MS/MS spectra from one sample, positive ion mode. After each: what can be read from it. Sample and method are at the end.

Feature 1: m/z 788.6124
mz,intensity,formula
95.070,2,
98.980,3,
104.111,2,
120.960,2,
123.112,2,
124.994,8,
184.071,4,C5H15NO4P+
341.290,1,
351.748,2,
370.812,2,
397.657,1,
507.349,1,
602.535,2,
744.537,2,
756.527,1,
757.450,1,
772.547,2,
778.080,1,
780.541,1,
784.840,1,
785.028,1,
788.606,100,precursor
Annotation: Fragments are those of a phosphatidylcholine. Mass fits PC 36:1, C44H86NO8P, as [M+H]+. RT 24.6 min.

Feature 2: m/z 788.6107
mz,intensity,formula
86.087,1,
95.080,1,
104.105,3,C5H14NO+
125.002,3,
126.997,1,
184.075,5,C12H10NO+
185.101,1,
310.289,1,
331.228,1,C21H31O3+
341.324,1,
362.827,1,
406.234,1,
507.363,1,
591.371,1,
603.526,4,C39H71O4+
651.548,1,
691.529,1,C38H76O8P+ (loss of C6H11N)
713.411,1,
758.553,1,
772.594,1,
785.588,1,
788.606,100,precursor
Annotation: [M+H]+ of PC 36:1, C44H86NO8P (rule-based lipid annotation). RT 24.8 min.

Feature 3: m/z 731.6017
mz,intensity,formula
86.087,1,
93.065,1,C2H9N2O2+
97.090,1,
101.101,1,
104.107,6,C5H14NO+
124.999,4,
184.073,10,C5H15NO4P+
264.284,1,
308.284,1,
530.537,1,
566.741,1,
596.642,1,
604.430,1,
711.569,2,
713.569,4,
714.599,1,
715.485,3,
716.488,2,
728.177,1,
728.522,1,
729.583,18,
731.597,100,precursor
Annotation: SM 36:1;O2, C41H83N2O6P, [M+H]+; sphingomyelin by its class-specific fragments. RT 24.8 min.

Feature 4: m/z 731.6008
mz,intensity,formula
125.004,6,
184.071,5,C5H15NO4P+
297.302,3,
371.243,2,
385.373,2,
478.159,2,
485.368,3,C23H54N2O6P+
518.347,4,
546.372,3,
547.325,3,
589.626,2,
606.407,2,
630.300,3,
708.766,4,
713.588,4,C41H82N2O5P+ (loss of H2O)
715.500,3,
728.564,2,
728.639,2,
728.859,2,
729.421,3,
729.580,11,
731.603,100,precursor
Annotation: SM 36:1;O2, C41H83N2O6P, [M+H]+; sphingomyelin by its class-specific fragments. RT 25.5 min.

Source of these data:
Organism: Homo sapiens
Mass spectrometer: micrOTOF-Q II
Method: reverse phase C18, ESI positive, micrOTOF-Q II
Material: blood
Extract: acetonitrile-methanol (1:1)
Clinical group: COVID-19 (SARS-CoV-2), hospitalized
Title: Randomized clinical trial for the treatment of moderate to severe cases of the disease caused by the new coronavirus-2019 with chloroquine and placebo versus chloroquine and colchicine
Tags: SARS-CoV-2, Covid-19, chloroquine, colchicine, CoronaMassKB
